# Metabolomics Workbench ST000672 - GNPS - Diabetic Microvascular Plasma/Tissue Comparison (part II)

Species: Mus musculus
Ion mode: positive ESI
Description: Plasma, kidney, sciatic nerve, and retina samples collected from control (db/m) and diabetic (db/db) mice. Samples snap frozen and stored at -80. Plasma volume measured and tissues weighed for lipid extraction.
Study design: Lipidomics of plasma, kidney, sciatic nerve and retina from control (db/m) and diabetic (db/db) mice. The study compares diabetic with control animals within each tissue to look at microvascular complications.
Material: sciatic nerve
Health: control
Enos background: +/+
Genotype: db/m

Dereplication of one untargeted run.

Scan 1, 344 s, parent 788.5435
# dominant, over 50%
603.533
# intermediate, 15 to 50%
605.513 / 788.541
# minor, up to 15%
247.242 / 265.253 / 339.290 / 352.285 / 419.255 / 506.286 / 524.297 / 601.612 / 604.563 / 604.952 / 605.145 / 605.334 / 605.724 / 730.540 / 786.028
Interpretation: [M+H]+ of PS 36:2, C42H78NO10P (rule-based lipid annotation). Only the total of carbons and double bonds is known.
Assigned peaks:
- 265.253 C18H33O+
- 339.290 C21H39O3+
- 352.285 C21H38NO3+
- 603.533 C39H71O4+
- 605.513 C38H69O5+
- 788.541 precursor

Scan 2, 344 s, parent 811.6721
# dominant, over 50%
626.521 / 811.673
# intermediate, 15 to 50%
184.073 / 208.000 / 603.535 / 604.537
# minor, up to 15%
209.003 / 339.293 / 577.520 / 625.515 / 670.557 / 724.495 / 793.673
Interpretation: Lipid: SM 42:3;O2 (C47H91N2O6P, [M+H]+).
Assigned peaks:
- 184.073 C5H15NO4P+
- 670.557 C39H77NO5P+
- 811.673 precursor

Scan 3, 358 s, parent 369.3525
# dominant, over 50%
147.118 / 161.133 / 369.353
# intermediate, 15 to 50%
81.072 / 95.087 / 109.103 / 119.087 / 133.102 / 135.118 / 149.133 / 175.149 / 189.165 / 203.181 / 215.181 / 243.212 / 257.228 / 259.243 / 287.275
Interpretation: The ion is C27H45+. Class: Steroids and steroid derivatives.
Assigned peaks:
- 119.087 C9H11+
- 133.102 C10H13+
- 135.118 C10H15+
- 147.118 C11H15+
- 149.133 C11H17+
- 161.133 C12H17+
- 175.149 C13H19+
- 189.165 C14H21+
- 203.181 C15H23+
- 215.181 C16H23+
- 243.212 C18H27+
- 257.228 C19H29+
- 259.243 C19H31+
- 287.275 C21H35+ (loss of C6H10)
- 369.353 precursor

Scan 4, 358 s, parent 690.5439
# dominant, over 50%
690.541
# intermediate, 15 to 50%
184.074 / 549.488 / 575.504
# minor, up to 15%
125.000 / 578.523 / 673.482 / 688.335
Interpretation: [M+H]+ of PC O-30:1, C38H76NO7P (rule-based lipid annotation). Sum composition; the individual chains are not resolved.
Assigned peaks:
- 184.074 C5H15NO4P+
- 549.488 C35H65O4+
- 575.504 C37H67O4+
- 690.541 precursor

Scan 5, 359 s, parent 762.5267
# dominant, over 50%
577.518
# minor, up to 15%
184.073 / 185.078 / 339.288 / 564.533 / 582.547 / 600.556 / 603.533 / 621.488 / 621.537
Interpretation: PS 34:1, C40H76NO10P, [M+H]+; phosphatidylserine by its class-specific fragments. Only the total of carbons and double bonds is known.
Assigned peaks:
- 577.518 C37H69O4+
- 582.547 C36H72NO4+
- 600.556 C36H74NO5+
- 621.488 C34H70O7P+

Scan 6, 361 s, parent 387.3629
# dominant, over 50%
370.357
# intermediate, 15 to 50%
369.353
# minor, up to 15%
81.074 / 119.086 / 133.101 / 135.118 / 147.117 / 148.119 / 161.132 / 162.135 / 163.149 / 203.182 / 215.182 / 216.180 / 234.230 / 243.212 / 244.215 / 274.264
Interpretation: No confident match or formula.

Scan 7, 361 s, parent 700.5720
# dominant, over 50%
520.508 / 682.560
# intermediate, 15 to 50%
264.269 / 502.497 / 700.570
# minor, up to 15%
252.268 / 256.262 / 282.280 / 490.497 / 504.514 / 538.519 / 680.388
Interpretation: HexCer 18:1;O2/16:0, C40H77NO8, [M+H]+; hexosylceramide by its class-specific fragments. Double-bond positions are not determined.
Assigned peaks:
- 252.268 C17H34N+
- 264.269 C18H34N+
- 282.280 C18H36NO+
- 502.497 C34H64NO+
- 520.508 C34H66NO2+
- 538.519 C34H68NO3+
- 682.560 C40H76NO7+ (loss of H2O)
- 700.570 precursor

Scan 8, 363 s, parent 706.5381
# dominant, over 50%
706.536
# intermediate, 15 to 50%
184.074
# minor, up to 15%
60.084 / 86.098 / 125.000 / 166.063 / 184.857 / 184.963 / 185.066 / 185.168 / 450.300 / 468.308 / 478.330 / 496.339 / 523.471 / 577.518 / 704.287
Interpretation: Level 3: PC 30:0 | C38H76NO8P | [M+H]+. Only the total of carbons and double bonds is known.
Assigned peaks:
- 125.000 C2H6O4P+
- 184.074 C5H15NO4P+
- 496.339 C24H51NO7P+
- 706.536 precursor

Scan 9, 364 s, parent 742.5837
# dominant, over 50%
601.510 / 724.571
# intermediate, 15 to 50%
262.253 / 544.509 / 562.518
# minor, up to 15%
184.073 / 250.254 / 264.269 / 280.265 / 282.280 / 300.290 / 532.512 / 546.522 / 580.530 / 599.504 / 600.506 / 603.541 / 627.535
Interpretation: Likely formula C42H79NO9 ([M+H]+, ion C42H80NO9+). Class: Sphingolipids.
Assigned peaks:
- 262.253 C18H32N+
- 532.512 C35H66NO2+
- 544.509 C36H66NO2+
- 562.518 C36H68NO3+
- 599.504 C39H67O4+
- 627.535 C41H71O4+
- 724.571 C42H78NO8+ (loss of H2O)

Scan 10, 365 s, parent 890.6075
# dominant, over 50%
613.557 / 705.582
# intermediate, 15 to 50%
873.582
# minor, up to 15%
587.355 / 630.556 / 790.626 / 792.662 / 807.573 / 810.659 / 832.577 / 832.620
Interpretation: No confident match or formula.

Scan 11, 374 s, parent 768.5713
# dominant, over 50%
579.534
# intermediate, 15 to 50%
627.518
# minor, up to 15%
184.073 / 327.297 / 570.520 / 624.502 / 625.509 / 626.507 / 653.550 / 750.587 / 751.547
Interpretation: Level 3: PG 34:0 | C40H79O10P | [M+NH4]+.
Assigned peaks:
- 579.534 C37H71O4+
- 625.509 C37H69O7+
- 627.518 C37H71O7+
- 751.547 C40H80O10P+ (loss of NH3)

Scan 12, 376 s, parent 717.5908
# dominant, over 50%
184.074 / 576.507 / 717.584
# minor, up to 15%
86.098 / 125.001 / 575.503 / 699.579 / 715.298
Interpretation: Level 3: SM 35:1;O2 | C40H81N2O6P | [M+H]+. Only the total of carbons and double bonds is known.
Assigned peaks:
- 184.074 C5H15NO4P+
- 699.579 C40H80N2O5P+ (loss of H2O)
- 717.584 precursor

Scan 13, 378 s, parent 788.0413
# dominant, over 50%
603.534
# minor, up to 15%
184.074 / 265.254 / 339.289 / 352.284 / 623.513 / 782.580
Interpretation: Unknown.

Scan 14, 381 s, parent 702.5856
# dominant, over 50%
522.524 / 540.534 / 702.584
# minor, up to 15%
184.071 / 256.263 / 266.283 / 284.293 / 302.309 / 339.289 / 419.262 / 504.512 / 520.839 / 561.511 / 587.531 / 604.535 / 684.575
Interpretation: [M+H]+ of C40H79NO8. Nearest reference: HexCer 34:0;O2; the fit is partial. Belongs to hexosylceramide.
Assigned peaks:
- 266.283 C18H36N+
- 522.524 C34H68NO2+
- 540.534 C34H70NO3+
- 702.584 precursor

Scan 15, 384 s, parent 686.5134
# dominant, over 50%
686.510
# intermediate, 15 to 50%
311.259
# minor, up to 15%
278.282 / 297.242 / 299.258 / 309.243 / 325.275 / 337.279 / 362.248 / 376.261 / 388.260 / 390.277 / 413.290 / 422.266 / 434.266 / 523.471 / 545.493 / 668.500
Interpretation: Likely formula C38H72NO7P ([M+H]+, ion C38H73NO7P+). Class: Glycerophospholipids.
Assigned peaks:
- 297.242 C18H33O3+
- 299.258 C18H35O3+
- 311.259 C19H35O3+
- 325.275 C20H37O3+
- 376.261 C19H39NO4P+
- 390.277 C20H41NO4P+
- 434.266 C21H41NO6P+
- 523.471 C33H63O4+
- 545.493 C36H65O3+
- 668.500 C38H71NO6P+ (loss of H2O)
- 686.510 precursor

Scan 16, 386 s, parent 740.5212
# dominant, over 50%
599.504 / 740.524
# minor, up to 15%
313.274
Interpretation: The ion is C41H75NO8P+. Class: Glycerophospholipids.
Assigned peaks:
- 313.274 C19H37O3+
- 599.504 C39H67O4+
- 740.524 precursor

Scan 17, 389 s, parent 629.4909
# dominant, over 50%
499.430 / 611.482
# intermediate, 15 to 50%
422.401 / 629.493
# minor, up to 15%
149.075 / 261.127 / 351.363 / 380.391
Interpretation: Likely formula C35H68N2O5S ([M+H]+, ion C35H69N2O5S+).
Assigned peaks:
- 149.075 C5H13N2OS+
- 422.401 C27H52NO2+
- 499.430 C29H59N2O2S+
- 611.482 C35H67N2O4S+ (loss of H2O)
- 629.493 precursor
Possible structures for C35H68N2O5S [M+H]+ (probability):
- CCCCCCCCCCCCCCCCCCCCCCCC(=O)SCCNC(=O)CCNC(=O)C(O)C(C)(C)CO (in silico) 0.11
- other 0.89

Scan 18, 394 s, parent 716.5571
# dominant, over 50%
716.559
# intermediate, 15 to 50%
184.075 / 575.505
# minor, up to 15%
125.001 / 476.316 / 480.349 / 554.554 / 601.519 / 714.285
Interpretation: Level 3: PC O-32:2 | C40H78NO7P | [M+H]+. Only the total of carbons and double bonds is known.
Assigned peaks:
- 184.075 C5H15NO4P+
- 575.505 C37H67O4+
- 601.519 C39H69O4+
- 716.559 precursor

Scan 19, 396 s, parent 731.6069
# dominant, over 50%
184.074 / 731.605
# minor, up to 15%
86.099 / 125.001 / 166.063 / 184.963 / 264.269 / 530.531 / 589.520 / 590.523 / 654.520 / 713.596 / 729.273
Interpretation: Fragments are those of a sphingomyelin. Mass fits SM 36:1;O2, C41H83N2O6P, as [M+H]+. Sum composition; the individual chains are not resolved.
Assigned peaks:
- 125.001 C2H6O4P+
- 184.074 C5H15NO4P+
- 713.596 C41H82N2O5P+ (loss of H2O)
- 731.605 precursor

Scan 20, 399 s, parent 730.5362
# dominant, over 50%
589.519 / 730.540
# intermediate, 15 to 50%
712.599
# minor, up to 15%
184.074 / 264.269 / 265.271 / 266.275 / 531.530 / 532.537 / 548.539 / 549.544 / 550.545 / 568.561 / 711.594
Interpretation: [M+H]+ of PE 35:2, C40H76NO8P (rule-based lipid annotation). Only the total of carbons and double bonds is known.
Assigned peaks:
- 264.269 C18H34N+
- 589.519 C38H69O4+
- 730.540 precursor

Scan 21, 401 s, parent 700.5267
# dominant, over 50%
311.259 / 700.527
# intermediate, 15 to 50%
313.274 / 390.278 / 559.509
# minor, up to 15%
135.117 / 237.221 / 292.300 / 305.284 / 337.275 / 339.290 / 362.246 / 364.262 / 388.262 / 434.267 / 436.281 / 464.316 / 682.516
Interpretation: Likely formula C39H74NO7P ([M+H]+, ion C39H75NO7P+). Class: Glycerophospholipids.
Assigned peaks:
- 292.300 C20H38N+
- 311.259 C19H35O3+
- 313.274 C19H37O3+
- 337.275 C21H37O3+
- 339.290 C21H39O3+
- 362.246 C18H37NO4P+
- 364.262 C18H39NO4P+
- 388.262 C20H39NO4P+
- 390.278 C20H41NO4P+
- 434.267 C21H41NO6P+
- 559.509 C37H67O3+
- 682.516 C39H73NO6P+ (loss of H2O)
- 700.527 precursor

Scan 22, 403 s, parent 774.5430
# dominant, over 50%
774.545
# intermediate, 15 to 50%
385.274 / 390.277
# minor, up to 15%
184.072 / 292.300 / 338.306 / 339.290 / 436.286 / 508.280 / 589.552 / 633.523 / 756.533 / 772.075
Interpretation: Likely formula C45H76NO7P ([M+H]+, ion C45H77NO7P+). Class: Glycerophospholipids.
Assigned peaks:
- 339.290 C21H39O3+
- 390.277 C20H41NO4P+
- 756.533 C45H75NO6P+ (loss of H2O)
- 774.545 precursor

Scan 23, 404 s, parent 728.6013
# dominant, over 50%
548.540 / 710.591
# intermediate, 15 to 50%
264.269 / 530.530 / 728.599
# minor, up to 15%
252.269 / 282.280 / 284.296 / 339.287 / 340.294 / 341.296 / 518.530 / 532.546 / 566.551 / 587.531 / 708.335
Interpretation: Fragments are those of a hexosylceramide. Mass fits HexCer 18:1;O2/18:0, C42H81NO8, as [M+H]+.
Assigned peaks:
- 252.269 C17H34N+
- 264.269 C18H34N+
- 282.280 C18H36NO+
- 530.530 C36H68NO+
- 532.546 C36H70NO+
- 548.540 C36H70NO2+
- 566.551 C36H72NO3+
- 710.591 C42H80NO7+ (loss of H2O)
- 728.599 precursor

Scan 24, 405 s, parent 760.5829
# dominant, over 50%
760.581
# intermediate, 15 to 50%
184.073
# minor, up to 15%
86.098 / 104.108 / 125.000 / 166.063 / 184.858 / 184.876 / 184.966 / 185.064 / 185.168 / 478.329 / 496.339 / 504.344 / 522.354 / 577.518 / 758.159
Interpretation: Lipid: PC 34:1 (C42H82NO8P, [M+H]+).
Assigned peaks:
- 86.098 C5H12N+
- 125.000 C2H6O4P+
- 184.073 C9H12O4+•
- 496.339 C24H51NO7P+
- 504.344 C26H51NO6P+
- 577.518 C37H69O4+
- 760.581 precursor

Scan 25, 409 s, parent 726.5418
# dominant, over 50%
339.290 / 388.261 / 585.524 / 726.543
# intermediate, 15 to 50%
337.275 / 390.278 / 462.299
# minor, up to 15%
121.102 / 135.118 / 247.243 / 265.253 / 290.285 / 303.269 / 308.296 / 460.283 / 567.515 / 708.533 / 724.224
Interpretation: Likely formula C41H76NO7P ([M+H]+, ion C41H77NO7P+). Class: Glycerophospholipids.
Assigned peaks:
- 265.253 C18H33O+
- 290.285 C20H36N+
- 308.296 C20H38NO+
- 337.275 C21H37O3+
- 339.290 C21H39O3+
- 388.261 C20H39NO4P+
- 390.278 C20H41NO4P+
- 462.299 C23H45NO6P+
- 585.524 C39H69O3+
- 708.533 C41H75NO6P+ (loss of H2O)
- 726.543 precursor

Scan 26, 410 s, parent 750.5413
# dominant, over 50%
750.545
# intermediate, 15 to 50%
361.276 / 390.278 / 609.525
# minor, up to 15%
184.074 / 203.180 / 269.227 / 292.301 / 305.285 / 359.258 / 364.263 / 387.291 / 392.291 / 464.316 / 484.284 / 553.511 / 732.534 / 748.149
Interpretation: Likely formula C43H76NO7P ([M+H]+, ion C43H77NO7P+). Class: Glycerophospholipids.
Assigned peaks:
- 203.180 C15H23+
- 292.301 C20H38N+
- 361.276 C23H37O3+
- 387.291 C25H39O3+
- 484.284 C25H43NO6P+
- 609.525 C41H69O3+
- 732.534 C43H75NO6P+ (loss of H2O)
- 750.545 precursor

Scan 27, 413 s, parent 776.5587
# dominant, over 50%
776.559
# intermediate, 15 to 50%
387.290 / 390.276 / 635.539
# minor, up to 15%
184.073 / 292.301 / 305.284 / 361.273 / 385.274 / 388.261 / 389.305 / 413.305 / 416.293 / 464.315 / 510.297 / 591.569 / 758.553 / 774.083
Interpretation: Likely formula C45H78NO7P ([M+H]+, ion C45H79NO7P+). Class: Glycerophospholipids.
Assigned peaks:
- 361.273 C23H37O3+
- 387.290 C25H39O3+
- 390.276 C20H41NO4P+
- 416.293 C22H43NO4P+
- 510.297 C27H45NO6P+
- 591.569 C39H75O3+
- 776.559 precursor

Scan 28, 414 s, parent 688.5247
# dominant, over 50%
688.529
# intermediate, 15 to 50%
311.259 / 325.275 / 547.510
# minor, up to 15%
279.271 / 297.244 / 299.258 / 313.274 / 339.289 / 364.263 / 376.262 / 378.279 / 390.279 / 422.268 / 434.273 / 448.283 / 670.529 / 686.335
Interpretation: Likely formula C38H74NO7P ([M+H]+, ion C38H75NO7P+). Class: Glycerophospholipids.
Assigned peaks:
- 297.244 C18H33O3+
- 299.258 C18H35O3+
- 311.259 C19H35O3+
- 313.274 C19H37O3+
- 325.275 C20H37O3+
- 339.289 C21H39O3+
- 390.279 C20H41NO4P+
- 422.268 C20H41NO6P+
- 448.283 C22H43NO6P+
- 547.510 C36H67O3+
- 688.529 precursor

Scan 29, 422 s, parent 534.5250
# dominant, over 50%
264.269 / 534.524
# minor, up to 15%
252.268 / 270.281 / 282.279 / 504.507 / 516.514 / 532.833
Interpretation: The ion is C35H68NO2+. Class: Sphingolipids.
Assigned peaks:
- 252.268 C17H34N+
- 264.269 C18H34N+
- 282.279 C18H36NO+
- 516.514 C35H66NO+ (loss of H2O)
- 534.524 precursor
